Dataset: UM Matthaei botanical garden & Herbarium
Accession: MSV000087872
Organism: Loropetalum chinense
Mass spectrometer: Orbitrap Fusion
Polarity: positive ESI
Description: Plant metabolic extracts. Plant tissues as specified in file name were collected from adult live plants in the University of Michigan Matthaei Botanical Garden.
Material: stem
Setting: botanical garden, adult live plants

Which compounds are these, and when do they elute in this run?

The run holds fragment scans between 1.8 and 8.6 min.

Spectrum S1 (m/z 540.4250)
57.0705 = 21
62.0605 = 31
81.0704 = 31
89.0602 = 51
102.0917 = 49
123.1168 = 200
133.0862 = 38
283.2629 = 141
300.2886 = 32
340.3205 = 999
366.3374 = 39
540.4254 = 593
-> Likely formula C31H57NO6 ([M+H]+, ion C31H58NO6+). Estimated probability 0.94. RT 7.6 min.
Peak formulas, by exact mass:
- m/z 540.4254 precursor
- m/z 340.3205 C21H42NO2+
- m/z 283.2629 C18H35O2+
- m/z 123.1168 C9H15+
- m/z 102.0917 C5H12NO+
Structure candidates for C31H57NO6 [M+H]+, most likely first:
- CCCCCCCCCCCCCCCC(=O)OCCN1C(C)(C)CC(OC(=O)CCC(=O)O)CC1(C)C (in silico), p=23%
- other, p=77%

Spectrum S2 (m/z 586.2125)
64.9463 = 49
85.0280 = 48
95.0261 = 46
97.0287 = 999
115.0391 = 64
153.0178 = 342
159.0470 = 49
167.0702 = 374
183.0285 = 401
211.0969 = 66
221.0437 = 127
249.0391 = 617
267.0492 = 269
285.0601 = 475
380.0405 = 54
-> Likely formula C26H32O14 ([M+NH4]+, ion C26H36NO14+). Estimated probability 0.98. RT 4.7 min.
Peak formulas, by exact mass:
- m/z 285.0601 C12H13O8+
- m/z 267.0492 C12H11O7+
- m/z 249.0391 C12H9O6+
- m/z 221.0437 C11H9O5+
- m/z 211.0969 C11H15O4+
- m/z 183.0285 C8H7O5+
- m/z 167.0702 C9H11O3+
- m/z 153.0178 C7H5O4+
- m/z 115.0391 C5H7O3+
- m/z 97.0287 C5H5O2+
- m/z 85.0280 C4H5O2+

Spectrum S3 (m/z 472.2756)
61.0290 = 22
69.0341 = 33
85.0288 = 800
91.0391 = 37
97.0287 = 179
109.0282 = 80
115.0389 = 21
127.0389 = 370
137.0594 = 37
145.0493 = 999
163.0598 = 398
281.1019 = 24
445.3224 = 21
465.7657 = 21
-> Likely formula C20H38O11 ([M+NH4]+, ion C20H42NO11+). Estimated probability 0.98. RT 5.0 min.
Peak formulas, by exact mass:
- m/z 163.0598 C6H11O5+
- m/z 145.0493 C6H9O4+
- m/z 127.0389 C6H7O3+
- m/z 109.0282 C6H5O2+
- m/z 97.0287 C5H5O2+
- m/z 85.0288 C4H5O2+
Structure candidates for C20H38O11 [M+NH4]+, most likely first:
- CCCCCCCCOC1OC(CO)C(OC2OC(CO)C(O)C(O)C2O)C(O)C1O, p=18%
- other, p=82%

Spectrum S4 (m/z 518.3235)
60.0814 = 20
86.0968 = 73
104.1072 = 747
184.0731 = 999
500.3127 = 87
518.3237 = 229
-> [M+H]+ of LPC 18:3, C26H48NO7P (rule-based lipid annotation). RT 7.6 min.
Peak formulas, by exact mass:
- m/z 518.3237 precursor
- m/z 500.3127 C26H47NO6P+ loss of H2O
- m/z 184.0731 C5H15NO4P+
- m/z 104.1072 C5H14NO+
- m/z 86.0968 C5H12N+

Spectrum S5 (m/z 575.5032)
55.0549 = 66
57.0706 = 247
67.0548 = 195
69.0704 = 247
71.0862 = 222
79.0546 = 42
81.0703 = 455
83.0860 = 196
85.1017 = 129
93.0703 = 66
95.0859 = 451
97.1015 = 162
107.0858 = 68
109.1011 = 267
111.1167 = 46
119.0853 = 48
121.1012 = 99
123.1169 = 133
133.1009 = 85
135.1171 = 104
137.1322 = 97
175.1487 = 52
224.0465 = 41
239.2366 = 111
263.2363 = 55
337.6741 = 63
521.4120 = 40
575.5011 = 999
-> Likely formula C37H68O5 ([M+H-H2O]+, ion C37H67O4+). Estimated probability 0.94. RT 7.5 min.
Peak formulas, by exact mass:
- m/z 575.5011 precursor
- m/z 263.2363 C18H31O+
- m/z 239.2366 C16H31O+
- m/z 175.1487 C13H19+
- m/z 137.1322 C10H17+
- m/z 135.1171 C10H15+
- m/z 133.1009 C10H13+
- m/z 123.1169 C9H15+
- m/z 121.1012 C9H13+
- m/z 119.0853 C9H11+
- m/z 111.1167 C8H15+
- m/z 109.1011 C8H13+
- m/z 107.0858 C8H11+
- m/z 97.1015 C7H13+
- m/z 95.0859 C7H11+
- m/z 93.0703 C7H9+
- m/z 85.1017 C6H13+
- m/z 83.0860 C6H11+
- m/z 81.0703 C6H9+
- m/z 79.0546 C6H7+
- m/z 71.0862 C5H11+
- m/z 69.0704 C5H9+
- m/z 67.0548 C5H7+
- m/z 57.0706 C4H9+
- m/z 55.0549 C4H7+

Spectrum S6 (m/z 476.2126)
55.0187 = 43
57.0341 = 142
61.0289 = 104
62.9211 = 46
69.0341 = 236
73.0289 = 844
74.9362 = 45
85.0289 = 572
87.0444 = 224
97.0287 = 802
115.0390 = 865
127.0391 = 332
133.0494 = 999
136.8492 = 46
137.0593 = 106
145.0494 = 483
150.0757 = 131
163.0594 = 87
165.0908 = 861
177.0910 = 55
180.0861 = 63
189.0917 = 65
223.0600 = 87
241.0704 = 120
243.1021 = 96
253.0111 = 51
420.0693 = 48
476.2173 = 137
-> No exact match. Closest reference: a known compound, CC(C)=CCc1cc(OC2OC(COC3OCC(O)(CO)C3O)C(O)C(O)C2O)ccc1O ([M+NH4]+ 490.2283), shifted by -14.0157 (-CH2). (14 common, 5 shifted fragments) That gives C21H30O11 ([M+NH4]+). The link is tentative. RT 4.8 min.
Peak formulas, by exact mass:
- m/z 476.2173 precursor
- m/z 243.1021 C15H15O3+
- m/z 241.0704 C11H13O6+
- m/z 223.0600 C11H11O5+
- m/z 189.0917 C12H13O2+
- m/z 180.0861 C6H14NO5+
- m/z 177.0910 C11H13O2+
- m/z 165.0908 C10H13O2+
- m/z 163.0594 C6H11O5+
- m/z 150.0757 C5H12NO4+
- m/z 145.0494 C6H9O4+
- m/z 133.0494 C5H9O4+
- m/z 127.0391 C6H7O3+
- m/z 115.0390 C5H7O3+
- m/z 97.0287 C5H5O2+
- m/z 87.0444 C4H7O2+
- m/z 85.0289 C4H5O2+
- m/z 73.0289 C3H5O2+
- m/z 69.0341 C4H5O+
- m/z 61.0289 C2H5O2+
- m/z 57.0341 C3H5O+
- m/z 55.0187 C3H3O+

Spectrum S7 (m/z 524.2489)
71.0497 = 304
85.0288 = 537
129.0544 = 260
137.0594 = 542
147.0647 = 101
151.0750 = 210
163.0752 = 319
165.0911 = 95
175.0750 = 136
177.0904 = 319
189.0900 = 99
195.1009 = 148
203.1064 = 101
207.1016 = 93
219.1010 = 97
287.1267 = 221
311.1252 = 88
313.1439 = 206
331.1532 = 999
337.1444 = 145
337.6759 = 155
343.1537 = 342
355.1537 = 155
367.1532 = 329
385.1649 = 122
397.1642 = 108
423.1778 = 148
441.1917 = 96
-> C26H34O10, [M+NH4]+: Icariside E4 or an isomer (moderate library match). COc1cc(C2Oc3c(OC)cc(CCCO)cc3C2CO)ccc1OC1OC(C)C(O)C(O)C1O. RT 5.2 min.
Peak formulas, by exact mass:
- m/z 441.1917 C25H29O7+ loss of CH9NO3
- m/z 343.1537 C20H23O5+
- m/z 331.1532 C19H23O5+
- m/z 313.1439 C19H21O4+
- m/z 207.1016 C12H15O3+
- m/z 195.1009 C11H15O3+
- m/z 177.0904 C11H13O2+
- m/z 175.0750 C11H11O2+
- m/z 163.0752 C10H11O2+
- m/z 151.0750 C9H11O2+
- m/z 147.0647 C6H11O4+
- m/z 137.0594 C8H9O2+
- m/z 129.0544 C6H9O3+
- m/z 85.0288 C4H5O2+
- m/z 71.0497 C4H7O+

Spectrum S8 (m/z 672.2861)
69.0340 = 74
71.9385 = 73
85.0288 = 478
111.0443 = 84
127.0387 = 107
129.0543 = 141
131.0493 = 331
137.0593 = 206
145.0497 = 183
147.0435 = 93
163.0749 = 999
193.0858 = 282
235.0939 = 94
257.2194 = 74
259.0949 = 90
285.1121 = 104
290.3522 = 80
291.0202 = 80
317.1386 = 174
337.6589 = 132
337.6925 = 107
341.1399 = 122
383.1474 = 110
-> Likely formula C31H42O15 ([M+NH4]+, ion C31H46NO15+). Estimated probability 0.94. RT 5.0 min.
Peak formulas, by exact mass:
- m/z 317.1386 C18H21O5+
- m/z 291.0202 C6H11O13+
- m/z 285.1121 C17H17O4+
- m/z 193.0858 C11H13O3+
- m/z 163.0749 C10H11O2+
- m/z 147.0435 C9H7O2+
- m/z 145.0497 C6H9O4+
- m/z 137.0593 C8H9O2+
- m/z 131.0493 C9H7O+
- m/z 129.0543 C6H9O3+
- m/z 127.0387 C6H7O3+
- m/z 111.0443 C6H7O2+
- m/z 85.0288 C4H5O2+
- m/z 69.0340 C4H5O+

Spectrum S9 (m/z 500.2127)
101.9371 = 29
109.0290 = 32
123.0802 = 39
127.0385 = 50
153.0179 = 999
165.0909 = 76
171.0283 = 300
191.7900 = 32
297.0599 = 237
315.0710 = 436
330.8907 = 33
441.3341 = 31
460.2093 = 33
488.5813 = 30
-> Likely formula C23H30O11 ([M+NH4]+, ion C23H34NO11+). Estimated probability 0.97. RT 4.9 min.
Peak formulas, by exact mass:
- m/z 315.0710 C13H15O9+
- m/z 297.0599 C13H13O8+
- m/z 171.0283 C7H7O5+
- m/z 165.0909 C10H13O2+
- m/z 153.0179 C7H5O4+
- m/z 127.0385 C6H7O3+

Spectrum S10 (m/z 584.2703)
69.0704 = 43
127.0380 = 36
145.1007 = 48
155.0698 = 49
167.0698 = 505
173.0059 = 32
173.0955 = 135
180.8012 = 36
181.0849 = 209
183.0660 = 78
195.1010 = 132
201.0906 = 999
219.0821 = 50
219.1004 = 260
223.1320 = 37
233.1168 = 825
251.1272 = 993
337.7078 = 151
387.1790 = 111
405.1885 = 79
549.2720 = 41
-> Likely formula C28H38O12 ([M+NH4]+, ion C28H42NO12+). Estimated probability 0.96. RT 5.6 min.
Peak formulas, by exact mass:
- m/z 387.1790 C22H27O6+
- m/z 251.1272 C14H19O4+
- m/z 233.1168 C14H17O3+
- m/z 201.0906 C13H13O2+
- m/z 195.1010 C11H15O3+
- m/z 183.0660 C9H11O4+
- m/z 173.0955 C12H13O+
- m/z 167.0698 C9H11O3+
- m/z 155.0698 C8H11O3+
- m/z 145.1007 C11H13+
- m/z 69.0704 C5H9+
Structure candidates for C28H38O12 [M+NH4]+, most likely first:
- COc1cc(C2OC(c3cc(OC)c(OC4OC(CO)C(O)C(O)C4O)c(OC)c3)C(C)C2C)cc(OC)c1O (in silico), p=14%
- other, p=86%

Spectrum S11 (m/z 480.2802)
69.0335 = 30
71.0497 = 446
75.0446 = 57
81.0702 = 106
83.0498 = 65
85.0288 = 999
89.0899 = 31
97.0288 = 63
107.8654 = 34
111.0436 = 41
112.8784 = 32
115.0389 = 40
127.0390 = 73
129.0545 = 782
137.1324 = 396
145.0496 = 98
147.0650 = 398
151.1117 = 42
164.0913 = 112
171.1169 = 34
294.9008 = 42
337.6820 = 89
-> Likely formula C22H38O10 ([M+NH4]+, ion C22H42NO10+). Estimated probability 0.96. RT 5.2 min.
Peak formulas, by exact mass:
- m/z 164.0913 C6H14NO4+
- m/z 151.1117 C10H15O+
- m/z 147.0650 C6H11O4+
- m/z 145.0496 C6H9O4+
- m/z 137.1324 C10H17+
- m/z 129.0545 C6H9O3+
- m/z 127.0390 C6H7O3+
- m/z 111.0436 C6H7O2+
- m/z 97.0288 C5H5O2+
- m/z 85.0288 C4H5O2+
- m/z 83.0498 C5H7O+
- m/z 81.0702 C6H9+
- m/z 75.0446 C3H7O2+
- m/z 71.0497 C4H7O+

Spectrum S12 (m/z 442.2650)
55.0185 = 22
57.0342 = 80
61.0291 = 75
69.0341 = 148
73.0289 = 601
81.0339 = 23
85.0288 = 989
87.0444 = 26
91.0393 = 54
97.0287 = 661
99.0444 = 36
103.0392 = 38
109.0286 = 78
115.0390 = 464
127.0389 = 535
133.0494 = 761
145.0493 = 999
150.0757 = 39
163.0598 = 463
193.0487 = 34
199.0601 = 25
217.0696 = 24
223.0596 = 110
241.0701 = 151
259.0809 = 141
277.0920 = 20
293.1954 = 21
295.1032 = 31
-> [M+NH4]+, C19H36O10, CCCCCCCCOC1OC(COC2OCC(O)C(O)C2O)C(O)C(O)C1O, 2-octoxy-6-[[(2S,3R,4S,5R)-3,4,5-trihydroxyoxan-2-yl]oxymethyl]oxane-3,4,5-triol [level 2] Regioisomers cannot be ruled out by MS2. RT 5.2 min.
Peak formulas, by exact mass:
- m/z 293.1954 C14H29O6+
- m/z 241.0701 C11H13O6+
- m/z 223.0596 C11H11O5+
- m/z 199.0601 C9H11O5+
- m/z 193.0487 C10H9O4+
- m/z 163.0598 C6H11O5+
- m/z 150.0757 C5H12NO4+
- m/z 145.0493 C6H9O4+
- m/z 133.0494 C5H9O4+
- m/z 127.0389 C6H7O3+
- m/z 115.0390 C5H7O3+
- m/z 109.0286 C6H5O2+
- m/z 103.0392 C4H7O3+
- m/z 99.0444 C5H7O2+
- m/z 97.0287 C5H5O2+
- m/z 91.0393 C3H7O3+
- m/z 87.0444 C4H7O2+
- m/z 85.0288 C4H5O2+
- m/z 73.0289 C3H5O2+
- m/z 69.0341 C4H5O+
- m/z 61.0291 C2H5O2+
- m/z 57.0342 C3H5O+

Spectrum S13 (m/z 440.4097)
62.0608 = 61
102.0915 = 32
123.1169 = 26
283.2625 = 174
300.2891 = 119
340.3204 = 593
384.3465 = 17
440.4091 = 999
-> Likely formula C27H53NO3 ([M+H]+, ion C27H54NO3+). Class: Fatty Acyls. Estimated probability 0.97. RT 7.5 min.
Peak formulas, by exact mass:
- m/z 440.4091 precursor
- m/z 340.3204 C21H42NO2+
- m/z 300.2891 C18H38NO2+
- m/z 283.2625 C18H35O2+
- m/z 123.1169 C9H15+
- m/z 102.0915 C5H12NO+
- m/z 62.0608 C2H8NO+
Structure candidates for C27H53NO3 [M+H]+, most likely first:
- CCCCCCCCCCCCCCCC(=O)OCCN1C(C)(C)CC(O)CC1(C)C (in silico), p=20%
- other, p=80%

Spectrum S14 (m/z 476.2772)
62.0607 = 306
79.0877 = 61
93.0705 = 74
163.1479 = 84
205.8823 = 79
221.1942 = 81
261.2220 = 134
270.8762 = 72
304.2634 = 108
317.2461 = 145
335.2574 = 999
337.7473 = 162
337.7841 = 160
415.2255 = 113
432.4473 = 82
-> LPE 18:3, C23H42NO7P, [M+H]+; lysophosphatidylethanolamine by its class-specific fragments. RT 6.8 min.
Peak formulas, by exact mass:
- m/z 415.2255 C21H36O6P+ loss of C2H7NO
- m/z 335.2574 C21H35O3+
- m/z 304.2634 C20H34NO+
- m/z 261.2220 C18H29O+
- m/z 163.1479 C12H19+
- m/z 93.0705 C7H9+
- m/z 62.0607 C2H8NO+

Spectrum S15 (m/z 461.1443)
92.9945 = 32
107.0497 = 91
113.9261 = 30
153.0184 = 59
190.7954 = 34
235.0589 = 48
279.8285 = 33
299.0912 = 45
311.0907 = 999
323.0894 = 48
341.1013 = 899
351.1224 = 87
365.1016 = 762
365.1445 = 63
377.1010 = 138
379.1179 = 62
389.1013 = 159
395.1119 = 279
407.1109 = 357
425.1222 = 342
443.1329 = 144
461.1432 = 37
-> Likely formula C23H24O10 ([M+H]+, ion C23H25O10+). Estimated probability 0.99. RT 4.8 min.
Peak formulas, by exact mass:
- m/z 461.1432 precursor
- m/z 443.1329 C23H23O9+ loss of H2O
- m/z 425.1222 C23H21O8+ loss of 2 H2O
- m/z 395.1119 C22H19O7+ loss of CH6O3
- m/z 389.1013 C23H17O6+ loss of H8O4
- m/z 379.1179 C22H19O6+ loss of CH6O4
- m/z 377.1010 C22H17O6+ loss of CH8O4
- m/z 365.1016 C21H17O6+ loss of C2H8O4
- m/z 351.1224 C21H19O5+
- m/z 341.1013 C19H17O6+
- m/z 311.0907 C18H15O5+
- m/z 299.0912 C17H15O5+
- m/z 153.0184 C7H5O4+
- m/z 107.0497 C7H7O+

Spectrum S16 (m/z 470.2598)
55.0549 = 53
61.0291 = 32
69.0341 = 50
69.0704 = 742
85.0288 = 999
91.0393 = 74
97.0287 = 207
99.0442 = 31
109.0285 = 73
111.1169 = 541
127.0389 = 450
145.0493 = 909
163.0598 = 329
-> Likely formula C20H36O11 ([M+NH4]+, ion C20H40NO11+). Estimated probability 0.99. RT 4.8 min.
Peak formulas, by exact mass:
- m/z 163.0598 C6H11O5+
- m/z 145.0493 C6H9O4+
- m/z 127.0389 C6H7O3+
- m/z 111.1169 C8H15+
- m/z 109.0285 C6H5O2+
- m/z 97.0287 C5H5O2+
- m/z 91.0393 C3H7O3+
- m/z 85.0288 C4H5O2+
- m/z 69.0704 C5H9+
- m/z 69.0341 C4H5O+
- m/z 55.0549 C4H7+

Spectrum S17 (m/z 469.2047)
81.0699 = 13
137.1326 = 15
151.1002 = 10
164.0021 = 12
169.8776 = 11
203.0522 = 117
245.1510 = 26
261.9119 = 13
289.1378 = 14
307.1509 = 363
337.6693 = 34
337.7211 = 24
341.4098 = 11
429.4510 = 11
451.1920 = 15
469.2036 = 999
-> Likely formula C21H34O10 ([M+Na]+, ion C21H34NaO10+). Estimated probability 0.96. RT 5.1 min.
Peak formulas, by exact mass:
- m/z 469.2036 precursor
- m/z 307.1509 C15H24NaO5+
- m/z 245.1510 C14H22NaO2+
- m/z 203.0522 C6H12NaO6+
- m/z 137.1326 C10H17+

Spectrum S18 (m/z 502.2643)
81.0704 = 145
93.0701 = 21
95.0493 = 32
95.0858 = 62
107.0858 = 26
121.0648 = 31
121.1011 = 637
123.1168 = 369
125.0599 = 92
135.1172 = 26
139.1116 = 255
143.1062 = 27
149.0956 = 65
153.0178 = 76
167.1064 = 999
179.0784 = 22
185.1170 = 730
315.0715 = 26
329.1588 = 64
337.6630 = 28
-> Likely formula C24H36O10 ([M+NH4]+, ion C24H40NO10+). Estimated probability 0.99. RT 4.7 min.
Peak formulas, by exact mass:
- m/z 329.1588 C16H25O7+
- m/z 185.1170 C10H17O3+
- m/z 167.1064 C10H15O2+
- m/z 153.0178 C7H5O4+
- m/z 149.0956 C10H13O+
- m/z 139.1116 C9H15O+
- m/z 125.0599 C7H9O2+
- m/z 123.1168 C9H15+
- m/z 121.1011 C9H13+
- m/z 95.0858 C7H11+
- m/z 81.0704 C6H9+

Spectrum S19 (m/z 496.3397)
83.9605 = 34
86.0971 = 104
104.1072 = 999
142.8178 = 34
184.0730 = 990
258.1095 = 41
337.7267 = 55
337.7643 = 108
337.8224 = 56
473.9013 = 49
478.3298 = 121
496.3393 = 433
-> [M+H]+ of LPC 16:0, C24H50NO7P (rule-based lipid annotation). RT 6.9 min.
Peak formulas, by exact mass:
- m/z 496.3393 precursor
- m/z 478.3298 C24H49NO6P+ loss of H2O
- m/z 258.1095 C8H21NO6P+
- m/z 184.0730 C5H15NO4P+
- m/z 104.1072 C5H14NO+
- m/z 86.0971 C5H12N+

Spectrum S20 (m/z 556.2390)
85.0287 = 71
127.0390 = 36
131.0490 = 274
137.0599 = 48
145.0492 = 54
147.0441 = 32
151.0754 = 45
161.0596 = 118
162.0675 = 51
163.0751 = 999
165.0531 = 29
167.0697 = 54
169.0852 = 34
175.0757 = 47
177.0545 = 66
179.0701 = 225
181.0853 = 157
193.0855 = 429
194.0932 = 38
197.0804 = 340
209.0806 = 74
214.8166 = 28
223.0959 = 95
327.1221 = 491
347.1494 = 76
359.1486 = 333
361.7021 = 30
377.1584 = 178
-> Likely formula C26H34O12 ([M+NH4]+, ion C26H38NO12+). Class: Lignan glycosides. Estimated probability 0.98. RT 4.7 min.
Peak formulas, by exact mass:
- m/z 377.1584 C20H25O7+
- m/z 359.1486 C20H23O6+
- m/z 347.1494 C19H23O6+
- m/z 223.0959 C12H15O4+
- m/z 209.0806 C11H13O4+
- m/z 197.0804 C10H13O4+
- m/z 193.0855 C11H13O3+
- m/z 181.0853 C10H13O3+
- m/z 179.0701 C10H11O3+
- m/z 177.0545 C10H9O3+
- m/z 175.0757 C11H11O2+
- m/z 167.0697 C9H11O3+
- m/z 163.0751 C10H11O2+
- m/z 161.0596 C10H9O2+
- m/z 151.0754 C9H11O2+
- m/z 145.0492 C6H9O4+
- m/z 137.0599 C8H9O2+
- m/z 131.0490 C9H7O+
- m/z 85.0287 C4H5O2+
